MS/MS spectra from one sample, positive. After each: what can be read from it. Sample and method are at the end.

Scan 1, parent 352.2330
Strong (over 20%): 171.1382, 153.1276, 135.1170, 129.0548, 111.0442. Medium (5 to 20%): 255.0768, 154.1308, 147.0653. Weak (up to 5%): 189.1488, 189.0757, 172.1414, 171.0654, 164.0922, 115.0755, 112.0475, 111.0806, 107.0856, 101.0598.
C16H34NO7+; most likely C16H30O7 as [M+NH4]+. No structure assigned. Class: Fatty Acyls. It comes off at 4.8 min.
Structure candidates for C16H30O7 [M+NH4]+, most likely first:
  0.12 3-O-rhamnopyranosyl-3-hydroxydecanoic acid, CCCCCCCC(CC(=O)O)OC1OC(C)C(O)C(O)C1O
  0.88 none of these

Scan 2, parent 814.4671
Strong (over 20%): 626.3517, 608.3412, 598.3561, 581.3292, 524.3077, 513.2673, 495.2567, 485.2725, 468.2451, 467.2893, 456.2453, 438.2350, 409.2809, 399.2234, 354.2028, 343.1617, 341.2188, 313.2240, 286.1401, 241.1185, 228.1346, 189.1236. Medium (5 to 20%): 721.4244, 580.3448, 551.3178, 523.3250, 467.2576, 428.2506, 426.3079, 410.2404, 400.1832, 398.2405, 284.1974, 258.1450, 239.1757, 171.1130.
Unknown. It comes off at 4.3 min.

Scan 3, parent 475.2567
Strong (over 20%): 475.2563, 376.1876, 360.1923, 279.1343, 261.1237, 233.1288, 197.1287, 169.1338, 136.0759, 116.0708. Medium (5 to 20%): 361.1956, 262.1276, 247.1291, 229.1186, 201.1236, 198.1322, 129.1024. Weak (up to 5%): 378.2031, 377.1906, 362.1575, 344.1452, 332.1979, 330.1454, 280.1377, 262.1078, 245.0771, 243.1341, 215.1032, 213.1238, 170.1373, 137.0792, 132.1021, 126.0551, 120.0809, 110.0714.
C24H35N4O6+; most likely C24H34N4O6 as [M+H]+. No structure assigned. Class: Polypeptides. It comes off at 2.3 min.
Structure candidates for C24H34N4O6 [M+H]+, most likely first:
  0.23 CC(C)C(N)C(=O)N1CCCC1C(=O)NC(Cc1ccc(O)cc1)C(=O)N1CCCC1C(=O)O (in silico)
  0.77 none of these

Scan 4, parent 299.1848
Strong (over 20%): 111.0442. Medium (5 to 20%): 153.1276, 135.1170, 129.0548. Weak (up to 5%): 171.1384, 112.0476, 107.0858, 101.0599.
The ion is C16H27O5+. It comes off at 4.8 min.

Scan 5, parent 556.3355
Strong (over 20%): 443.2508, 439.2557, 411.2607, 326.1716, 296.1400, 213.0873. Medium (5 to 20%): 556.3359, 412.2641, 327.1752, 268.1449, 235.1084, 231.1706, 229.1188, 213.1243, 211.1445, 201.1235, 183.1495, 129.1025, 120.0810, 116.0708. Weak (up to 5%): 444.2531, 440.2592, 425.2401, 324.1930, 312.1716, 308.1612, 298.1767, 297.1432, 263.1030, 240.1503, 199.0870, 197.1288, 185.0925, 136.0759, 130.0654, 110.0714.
C26H46N5O8+; most likely C26H45N5O8 as [M+H]+. No structure assigned. Class: Polypeptides. It comes off at 3.2 min.

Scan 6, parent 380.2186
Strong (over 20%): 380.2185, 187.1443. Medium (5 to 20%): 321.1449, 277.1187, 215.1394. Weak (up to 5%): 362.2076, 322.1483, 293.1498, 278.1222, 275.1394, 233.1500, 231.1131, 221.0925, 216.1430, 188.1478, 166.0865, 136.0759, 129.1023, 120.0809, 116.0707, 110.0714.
C19H30N3O5+; most likely C19H29N3O5 as [M+H]+. No structure assigned. It comes off at 2.1 min.

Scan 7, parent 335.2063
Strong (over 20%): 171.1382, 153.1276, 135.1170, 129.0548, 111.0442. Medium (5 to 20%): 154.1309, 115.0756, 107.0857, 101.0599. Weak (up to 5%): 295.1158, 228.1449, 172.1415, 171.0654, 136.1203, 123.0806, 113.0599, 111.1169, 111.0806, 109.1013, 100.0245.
C16H31O7+; most likely C16H30O7 as [M+H]+. No structure assigned. It comes off at 4.8 min.

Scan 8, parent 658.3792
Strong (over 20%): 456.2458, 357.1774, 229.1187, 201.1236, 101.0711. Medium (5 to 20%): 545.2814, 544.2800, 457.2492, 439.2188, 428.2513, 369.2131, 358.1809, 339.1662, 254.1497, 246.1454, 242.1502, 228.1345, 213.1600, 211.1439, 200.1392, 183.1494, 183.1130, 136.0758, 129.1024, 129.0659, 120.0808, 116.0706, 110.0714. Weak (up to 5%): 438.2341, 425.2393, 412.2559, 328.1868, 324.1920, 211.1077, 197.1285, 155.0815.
C29H52N7O10+; most likely C29H51N7O10 as [M+H]+. No structure assigned. Class: Carboxylic acids and derivatives. It comes off at 3.0 min.

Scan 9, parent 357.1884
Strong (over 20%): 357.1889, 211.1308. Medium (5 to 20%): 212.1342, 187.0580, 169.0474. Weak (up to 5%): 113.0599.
C16H30NaO7+; most likely C16H30O7 as [M+Na]+. No structure assigned. Class: Fatty Acyls. It comes off at 4.8 min.

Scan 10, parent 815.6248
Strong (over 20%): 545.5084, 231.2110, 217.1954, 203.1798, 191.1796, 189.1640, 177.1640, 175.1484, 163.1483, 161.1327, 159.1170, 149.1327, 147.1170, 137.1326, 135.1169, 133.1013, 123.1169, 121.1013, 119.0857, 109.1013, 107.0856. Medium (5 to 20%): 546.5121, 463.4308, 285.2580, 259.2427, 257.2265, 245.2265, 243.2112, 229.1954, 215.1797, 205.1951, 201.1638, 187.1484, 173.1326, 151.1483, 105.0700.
C46H87O11+; most likely C46H86O11 as [M+H]+. No structure assigned. It comes off at 6.5 min.

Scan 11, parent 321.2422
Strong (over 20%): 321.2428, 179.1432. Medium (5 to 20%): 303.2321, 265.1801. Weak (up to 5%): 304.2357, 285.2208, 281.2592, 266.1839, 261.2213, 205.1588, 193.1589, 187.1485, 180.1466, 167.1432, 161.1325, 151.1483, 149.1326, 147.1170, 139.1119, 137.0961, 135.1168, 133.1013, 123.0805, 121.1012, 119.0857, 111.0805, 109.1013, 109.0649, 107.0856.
The ion is C20H33O3+. It comes off at 7.4 min.

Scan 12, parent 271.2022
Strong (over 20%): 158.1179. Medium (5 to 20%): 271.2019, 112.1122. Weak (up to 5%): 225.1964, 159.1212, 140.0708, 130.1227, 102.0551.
C14H27N2O3+; most likely C14H26N2O3 as [M+H]+. No structure assigned. Class: Carboxylic acids and derivatives. It comes off at 2.9 min.
Structure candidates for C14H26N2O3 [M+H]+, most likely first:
  0.45 CC(C)CC(NC(C)C(=O)NC1CCCC1)C(=O)O
  0.19 CC(C)CC(NC(C)C(=O)N1CCCCC1)C(=O)O
  0.36 none of these

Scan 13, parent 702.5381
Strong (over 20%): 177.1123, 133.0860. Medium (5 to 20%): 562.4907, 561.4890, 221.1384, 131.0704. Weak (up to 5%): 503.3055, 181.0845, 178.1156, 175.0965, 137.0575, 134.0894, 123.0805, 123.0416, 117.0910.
C35H76NO12+; most likely C35H72O12 as [M+NH4]+. No structure assigned. Class: Organooxygen compounds. It comes off at 8.0 min.
Structure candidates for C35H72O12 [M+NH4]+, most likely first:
  0.26 CCCCCCCCCCCCCOCCOCCOCCOCCOCCOCCOCCOCCOCCOCCOCCO
  0.11 CC(C)CCCCCCCCCCOCCOCCOCCOCCOCCOCCOCCOCCOCCOCCOCCO
  0.63 none of these

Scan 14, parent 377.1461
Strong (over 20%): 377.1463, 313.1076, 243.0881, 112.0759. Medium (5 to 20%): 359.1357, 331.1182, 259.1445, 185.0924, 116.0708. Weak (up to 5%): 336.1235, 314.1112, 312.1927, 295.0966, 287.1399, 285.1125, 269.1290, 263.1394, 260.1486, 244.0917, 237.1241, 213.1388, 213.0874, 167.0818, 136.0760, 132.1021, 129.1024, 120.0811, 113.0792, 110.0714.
Riboflavin, Cc1cc2nc3c(=O)[nH]c(=O)nc-3n(CC(O)C(O)C(O)CO)c2cc1C or a close isomer (C17H20N4O6, [M+H]+). Class: Pteridines and derivatives. It comes off at 2.3 min.

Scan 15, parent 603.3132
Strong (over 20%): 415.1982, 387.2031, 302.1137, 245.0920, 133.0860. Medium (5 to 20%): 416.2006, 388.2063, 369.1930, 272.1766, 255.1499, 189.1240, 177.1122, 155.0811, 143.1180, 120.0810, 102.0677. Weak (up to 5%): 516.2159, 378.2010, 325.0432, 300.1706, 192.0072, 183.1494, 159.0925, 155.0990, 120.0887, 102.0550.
C29H43N6O8+; most likely C29H42N6O8 as [M+H]+. No structure assigned. Class: Polypeptides. It comes off at 3.9 min.

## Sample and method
Species: Variovorax sp. PDC80
Instrument: Q Exactive
Study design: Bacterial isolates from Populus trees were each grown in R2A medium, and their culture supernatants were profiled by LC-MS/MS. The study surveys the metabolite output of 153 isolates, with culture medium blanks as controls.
Run details: material: culture supernatant; method: C18 reverse phase, positive mode, Q Exactive; medium: R2A; extract: methanol-water (1:1); strain: Variovorax sp. PDC80
Dataset: Populus trees 153 microbial isolates
Repository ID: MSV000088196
